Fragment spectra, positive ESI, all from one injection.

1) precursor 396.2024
**weak [up to 10%]** 70.066 [C4H8N+], 85.085, 92.058, 109.029, 124.076, 131.086, 137.060, 174.128, 288.146 [C13H22NO6+ (loss of C7H8O)]
**medium [10 to 30%]** 144.102 [C7H14NO2+]
**strong [30 to 70%]** 91.055 [C7H7+], 396.203 [precursor]
**very strong [over 70%]** 84.082 [C5H10N+]
-> Best ion formula, uncertain: C20H30NO7+. tR 8.5 min.

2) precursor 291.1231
**weak [up to 10%]** 67.055 [C5H7+], 79.055 [C6H7+], 81.071 [C6H9+], 84.082, 85.029 [C4H5O2+], 91.055 [C7H7+], 93.070 [C7H9+ (loss of C9H10O5)], 95.086 [C7H11+ (loss of C9H8O5)], 105.070 [C8H9+ (loss of C8H10O5)], 107.050 [C7H7O+ (loss of C9H12O4)], 109.102 [C8H13+ (loss of C8H6O5)], 129.070 [C10H9+ (loss of C6H10O5)], 131.050 [C9H7O+ (loss of C7H12O4)], 137.060 [C8H9O2+ (loss of C8H10O3)], 143.049 [C10H7O+ (loss of C6H12O4)], 159.080, 171.081 [C12H11O+ (loss of C4H8O4)], 177.128 [C12H17O+ (loss of C4H2O4)], 216.078, 219.139 [C14H19O2+ (loss of C2O3)], 227.071 [C14H11O3+ (loss of C2H8O2)], 237.150, 255.159, 260.100, 273.113 [C16H17O4+ (loss of H2O)]
**medium [10 to 30%]** 87.045 [C4H7O2+], 157.065 [C11H9O+ (loss of C5H10O4)], 181.065 [C13H9O+ (loss of C3H10O4)], 190.095, 199.076 [C13H11O2+ (loss of C3H8O3)], 203.107 [C13H15O2+ (loss of C3H4O3)], 232.106, 291.123 [precursor]
**strong [30 to 70%]** 189.091 [C12H13O2+ (loss of C4H6O3)], 259.097 [C15H15O4+ (loss of CH4O)]
**very strong [over 70%]** 231.102 [C14H15O3+ (loss of C2H4O2)]
-> Likely formula C16H18O5 ([M+H]+, ion C16H19O5+). tR 8.6 min.

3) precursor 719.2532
**weak [up to 10%]** 70.066, 72.081, 184.132, 206.052, 232.071, 331.136, 445.149 [C21H26NaO9+], 459.165 [C22H28NaO9+]
**very strong [over 70%]** 205.048 [C9H10NaO4+], 719.253 [precursor]
-> Likely formula C33H44O16 ([M+Na]+, ion C33H44NaO16+). tR 8.6 min.
Possible structures for C33H44O16 [M+Na]+ (probability): COc1cc(C(O)C(CO)Oc2c(OC)cc(C(O)C(CO)Oc3c(OC)cc(C(O)C(O)CO)cc3OC)cc2OC)cc(OC)c1O (in silico), p=0.21; not listed, p=0.79

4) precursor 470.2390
**weak [up to 10%]** 61.029 [C2H5O2+], 86.097, 107.050 [C7H7O+], 129.102, 137.060 [C8H9O2+], 147.045, 168.074, 179.071, 228.095, 301.090, 470.237 [precursor]
**medium [10 to 30%]** 70.066
**very strong [over 70%]** 167.071 [C9H11O3+], 227.092 [C11H15O5+]
-> Likely formula C23H32O9 ([M+NH4]+, ion C23H36NO9+). tR 8.6 min.

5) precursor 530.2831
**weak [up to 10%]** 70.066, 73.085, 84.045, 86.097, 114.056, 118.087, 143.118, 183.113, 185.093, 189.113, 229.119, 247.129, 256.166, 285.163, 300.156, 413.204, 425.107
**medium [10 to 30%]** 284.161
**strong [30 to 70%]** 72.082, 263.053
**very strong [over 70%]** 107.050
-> Not annotated. tR 8.8 min.

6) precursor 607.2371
**weak [up to 10%]** 111.042, 190.059, 429.154 [C21H26NaO8+ (loss of C7H14O5)], 430.161, 444.177 [C22H29NaO8+•], 446.188
**medium [10 to 30%]** 189.053 [C9H10NaO3+], 445.185 [C22H30NaO8+ (loss of C6H10O5)]
**very strong [over 70%]** 607.238 [precursor]
-> Likely formula C28H40O13 ([M+Na]+, ion C28H40NaO13+). Class: Lignan glycosides. tR 8.8 min.
Possible structures for C28H40O13 [M+Na]+ (probability): COc1cc(CC(CO)C(CO)Cc2cc(OC)c(OC3OC(CO)C(O)C(O)C3O)c(OC)c2)cc(OC)c1O, p=0.45; COCC(Cc1cc(OC)c(O)c(OC)c1)C(COC1OC(CO)C(O)C(O)C1O)Cc1cc(O)c(O)c(OC)c1, p=0.04; COc1cc(CC(CO)C(COC2OC(CO)C(O)C(O)C2O)Cc2cc(OC)c(O)c(OC)c2)cc(OC)c1O, p=0.03; not listed, p=0.48

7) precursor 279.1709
**weak [up to 10%]** 57.071, 86.097 [C5H12N+ (loss of C10H11NO3)], 103.055 [C8H7+ (loss of C7H16N2O3)], 132.102 [C6H14NO2+ (loss of C9H9NO)], 150.027, 279.172 [precursor]
**medium [10 to 30%]** 121.085, 149.024
**very strong [over 70%]** 120.081 [C8H10N+ (loss of C7H13NO3)]
-> [M+H]+ of H-Phe-Leu-OH (C15H22N2O3); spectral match. CC(C)CC(NC(=O)C(N)Cc1ccccc1)C(=O)O The spectrum does not separate it from Phenylalanylisoleucine (CCC(C)C(NC(=O)C(N)Cc1ccccc1)C(=O)O). (Organic acids and derivatives > Carboxylic acids and derivatives). tR 8.8 min.

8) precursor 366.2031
**weak [up to 10%]** 101.072, 102.056, 108.053, 152.069, 196.145 [C10H18N3O+ (loss of C8H10O4)], 197.091, 349.176
**medium [10 to 30%]** 83.061 [C4H7N2+], 129.067 [C5H9N2O2+], 151.085, 164.071 [C9H10NO2+], 182.082 [C9H12NO3+ (loss of C9H16N2O2)], 260.161 [C11H22N3O4+ (loss of C7H6O)], 261.144, 366.202 [precursor]
**strong [30 to 70%]** 84.045 [C4H6NO+], 86.097 [C5H12N+], 132.102 [C6H14NO2+], 197.129 [C10H17N2O2+ (loss of C8H11NO3)], 242.151 [C11H20N3O3+ (loss of C7H8O2)], 243.134 [C11H19N2O4+ (loss of C7H9NO)]
**very strong [over 70%]** 107.050 [C7H7O+]
-> Likely formula C18H27N3O5 ([M+H]+, ion C18H28N3O5+). Class: Carboxylic acids and derivatives. tR 8.8 min.

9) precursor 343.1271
**weak [up to 10%]** 71.069, 72.082 [C4H10N+], 86.061 [C4H8NO+], 87.045, 91.055, 116.071 [C5H10NO2+], 118.086, 121.101, 123.081, 129.070, 130.065 [C9H8N+], 145.050 [C6H9O4+ (loss of C10H11N2NaO)], 151.040, 151.076 [C9H11O2+ (loss of C7H9N2NaO3)], 161.060 [C10H9O2+ (loss of C6H11N2NaO3)], 167.071, 190.051 [C10H8NO3+ (loss of C6H12NNaO2)], 206.043 [C8H9NNaO4+ (loss of C8H11NO)], 230.159, 231.171, 233.098, 260.083, 293.118, 313.143, 325.145
**medium [10 to 30%]** 70.066 [C4H8N+], 89.061 [C4H9O2+], 107.049 [C7H7O+], 133.086 [C6H13O3+], 181.050 [C9H9O4+ (loss of C7H11N2NaO)], 199.181
**strong [30 to 70%]** 137.060 [C8H9O2+], 227.176, 327.202, 343.126 [precursor]
**very strong [over 70%]** 86.097 [C5H12N+]
-> Ion formula C16H20N2NaO5+; adduct and structure open. This ion alone may not settle the call. tR 8.9 min.

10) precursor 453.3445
**weak [up to 10%]** 79.055, 81.071 [C6H9+], 93.071 [C7H9+], 95.086 [C7H11+], 97.065, 105.070, 115.095, 121.065 [C8H9O+], 127.075 [C7H11O2+], 139.040, 142.087 [C7H12NO2+], 149.097, 167.071 [C9H11O3+], 175.149 [C13H19+], 208.182, 209.081 [C11H13O4+], 210.168, 227.176 [C12H23N2O2+], 275.185, 323.254, 339.279, 340.258, 436.337
**medium [10 to 30%]** 69.071 [C5H9+], 84.082 [C5H10N+], 96.082 [C6H10N+], 113.108 [C6H13N2+], 226.192 [C12H24N3O+], 228.161 [C12H22NO3+], 239.165 [C14H23O3+], 257.176 [C14H25O4+ (loss of C10H20N4)], 322.251 [C18H32N3O2+ (loss of C6H13NO2)], 435.334 [C24H43N4O3+ (loss of H2O)]
**strong [30 to 70%]** 114.092 [C6H12NO+], 209.165 [C12H21N2O+]
**very strong [over 70%]** 453.345 [precursor]
-> Ion formula C24H45N4O4+; adduct and structure open. Class: Lactams. tR 8.9 min.

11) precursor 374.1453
**weak [up to 10%]** 61.029 [C2H5O2+], 73.029 [C3H5O2+], 86.032, 92.058, 99.045 [C5H7O2+], 105.070, 108.045 [C6H6NO+], 125.060 [C7H9O2+], 128.043, 137.060, 147.030 [C5H7O5+], 159.029 [C6H7O5+], 167.071, 175.076, 189.040 [C7H9O6+ (loss of C9H15NO3)], 195.065, 199.076, 213.040 [C9H9O6+ (loss of C7H15NO3)], 217.087, 232.054, 248.077, 249.061, 321.099, 339.109, 374.145 [precursor]
**medium [10 to 30%]** 69.034 [C4H5O+], 81.034 [C5H5O+], 87.008 [C3H3O3+], 97.029 [C5H5O2+], 109.029 [C6H5O2+], 145.050 [C6H9O4+], 231.051 [C9H11O7+ (loss of C7H13NO2)]
**strong [30 to 70%]** 85.029 [C4H5O2+], 105.019 [C3H5O4+], 127.040 [C6H7O3+]
**very strong [over 70%]** 91.055 [C7H7+]
-> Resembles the [M+NH4]+ spectrum of a known compound (Cc1cc(OC2OC(COC(=O)CC(=O)O)C(O)C(O)C2O)c(C(C)C)cc1O, m/z 432.1864); the precursor differs by -C3H6O. Formula C16H20O9, [M+NH4]+. The scaffold is a hypothesis. tR 8.9 min.

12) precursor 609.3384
**weak [up to 10%]** 70.066 [C4H8N+], 74.003, 86.097 [C5H12N+], 107.050 [C7H7O+], 120.082 [C8H10N+], 279.171
**medium [10 to 30%]** 137.060 [C8H9O2+]
**very strong [over 70%]** 609.339 [precursor]
-> Likely formula C27H50N6O7 ([M+K]+, ion C27H50KN6O7+). Class: Carboxylic acids and derivatives. This ion alone may not settle the call. tR 8.9 min.

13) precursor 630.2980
**weak [up to 10%]** 93.070 [C7H9+], 97.029 [C5H5O2+], 99.045 [C5H7O2+], 109.065 [C7H9O+], 125.060 [C7H9O2+], 132.103, 139.076 [C8H11O2+], 147.117 [C11H15+], 169.123 [C10H17O2+], 175.112 [C12H15O+], 177.055 [C10H9O3+], 189.128 [C13H17O+], 199.113 [C14H15O+], 209.045 [C10H9O5+], 211.133 [C12H19O3+], 254.147, 309.182
**medium [10 to 30%]** 85.029 [C4H5O2+], 86.097, 95.086 [C7H11+], 107.050 [C7H7O+], 109.029 [C6H5O2+], 121.065 [C8H9O+], 127.040 [C6H7O3+], 149.060 [C9H9O2+], 167.071 [C9H11O3+], 193.123 [C12H17O2+], 203.139, 247.082 [C10H15O7+], 271.154, 290.168
**strong [30 to 70%]** 209.081 [C11H13O4+], 217.124 [C14H17O2+], 235.134 [C14H19O3+], 253.144 [C14H21O4+]
**very strong [over 70%]** 289.166 [C14H25O6+]
-> Ion formula C26H48NO16+; adduct and structure open. tR 8.9 min.

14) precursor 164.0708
**weak [up to 10%]** 67.055, 71.050 [C4H7O+ (loss of C5H3NO)], 72.045, 79.055 [C6H7+ (loss of C3H3NO2)], 81.071, 91.055 [C7H7+ (loss of C2H3NO2)], 93.071 [C7H9+ (loss of C2HNO2)], 95.050, 95.086, 105.071 [C8H9+ (loss of CHNO2)], 107.086, 119.086, 123.081, 126.055, 140.071, 147.117
**medium [10 to 30%]** 137.080, 164.071 [precursor]
**very strong [over 70%]** 136.076 [C8H10NO+ (loss of CO)]
-> Ion formula C9H10NO2+; adduct and structure open. tR 8.9 min.
Possible structures for C9H11NO3 [M+H-H2O]+ (probability): Tyrosine, NC(Cc1ccc(O)cc1)C(=O)O, p=0.15; 2-(2-imino-6-oxocyclohexylidene)propanoic acid, CC(C(=O)O)=C1C(=N)CCCC1=O, p=0.05; CC(=O)c1c(CO)cnc(C)c1O, p=0.04; 3-Hydroxyphenylalanine, NC(Cc1cccc(O)c1)C(=O)O, p=0.03; not listed, p=0.73

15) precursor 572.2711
**weak [up to 10%]** 84.045, 97.029 [C5H5O2+], 103.054, 107.050 [C7H7O+], 129.102, 132.053, 134.061, 138.063, 140.169, 143.118, 145.065, 147.076, 168.074, 186.169, 193.086, 195.055, 201.088, 213.161, 219.104, 246.146, 325.145, 393.192 [C21H29O7+ (loss of C6H13NO5)], 426.318
**medium [10 to 30%]** 70.066, 72.081, 131.050 [C9H7O+], 151.076 [C9H11O2+], 185.165, 357.170, 376.184
**strong [30 to 70%]** 86.097, 163.076 [C10H11O2+], 167.071 [C9H11O3+], 375.181 [C21H27O6+ (loss of C6H15NO6)]
**very strong [over 70%]** 137.060 [C8H9O2+]
-> Ion formula C27H42NO12+; adduct and structure open. Class: Lignan glycosides. tR 9.0 min.

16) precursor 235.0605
**weak [up to 10%]** 71.050 [C4H7O+ (loss of C8H4O4)], 79.055 [C6H7+ (loss of C6H4O5)], 91.055 [C7H7+ (loss of C5H4O5)], 95.050 [C6H7O+ (loss of C6H4O4)], 107.086, 111.045 [C6H7O2+ (loss of C6H4O3)], 117.070 [C9H9+ (loss of C3H2O5)], 119.086 [C9H11+ (loss of C3O5)], 121.065 [C8H9O+ (loss of C4H2O4)], 123.081, 133.065 [C9H9O+ (loss of C3H2O4)], 133.101, 135.081 [C9H11O+ (loss of C3O4)], 147.117, 157.101, 161.097, 171.117, 179.108, 193.123, 199.087
**medium [10 to 30%]** 81.071, 93.071, 105.070 [C8H9+ (loss of C4H2O5)], 107.050 [C7H7O+ (loss of C5H4O4)], 109.066, 175.112, 177.092, 189.128, 190.059, 194.081, 217.098, 217.123, 218.053, 218.081
**very strong [over 70%]** 189.055 [C11H9O3+ (loss of CH2O2)], 217.050 [C12H9O4+ (loss of H2O)]
-> Ion formula C12H11O5+; adduct and structure open. tR 9.0 min.

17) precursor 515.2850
**weak [up to 10%]** 70.066 [C4H8N+], 72.082 [C4H10N+], 84.081 [C5H10N+], 86.097 [C5H12N+], 107.050, 136.076 [C8H10NO+], 140.068 [C5H11NNaO2+], 150.053 [C6H9NNaO2+], 154.084 [C6H13NNaO2+], 204.064, 220.143, 240.141, 307.219, 353.224
**medium [10 to 30%]** 239.137 [C10H20N2NaO3+], 306.216 [C15H29N3NaO2+]
**strong [30 to 70%]** 352.222 [C16H31N3NaO4+ (loss of C9H9NO2)]
**very strong [over 70%]** 515.285 [precursor]
-> Likely formula C25H40N4O6 ([M+Na]+, ion C25H40N4NaO6+). Class: Polypeptides. tR 9.0 min.

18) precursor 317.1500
**weak [up to 10%]** 69.071 [C5H9+], 87.100, 106.074, 107.050 [C7H7O+], 125.096, 137.060 [C8H9O2+ (loss of C9H12N2O2)], 151.076 [C9H11O2+ (loss of C8H10N2O2)], 157.134, 158.138, 166.087 [C9H12NO2+ (loss of C8H9NO2)], 184.112, 185.129 [C9H17N2O2+ (loss of C8H4O2)], 186.133, 211.109, 213.111, 239.119 [C15H15N2O+ (loss of C2H6O3)], 241.107, 254.119 [C16H16NO2+ (loss of CH5NO2)], 258.133, 281.129 [C17H17N2O2+ (loss of 2 H2O)], 283.118
**medium [10 to 30%]** 138.055 [C7H8NO2+ (loss of C10H13NO2)], 205.098 [C11H13N2O2+ (loss of C6H8O2)], 214.124 [C14H16NO+ (loss of C3H5NO3)], 257.129 [C15H17N2O2+ (loss of C2H4O2)], 264.102, 299.103, 299.139, 317.153 [precursor]
**strong [30 to 70%]** 105.071 [C8H9+], 146.060 [C9H8NO+ (loss of C8H13NO3)], 188.071 [C11H10NO2+ (loss of C6H11NO2)], 212.108 [C14H14NO+ (loss of C3H7NO3)], 240.103 [C15H14NO2+ (loss of C2H7NO2)], 282.113 [C17H16NO3+ (loss of H2O + NH3)]
**very strong [over 70%]** 86.097 [C5H12N+]
-> Ion formula C17H21N2O4+; adduct and structure open. tR 9.0 min.

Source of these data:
Organism or sample type: Cyrtopodium glutiniferum
Acquired on: Q Exactive Plus
Preparation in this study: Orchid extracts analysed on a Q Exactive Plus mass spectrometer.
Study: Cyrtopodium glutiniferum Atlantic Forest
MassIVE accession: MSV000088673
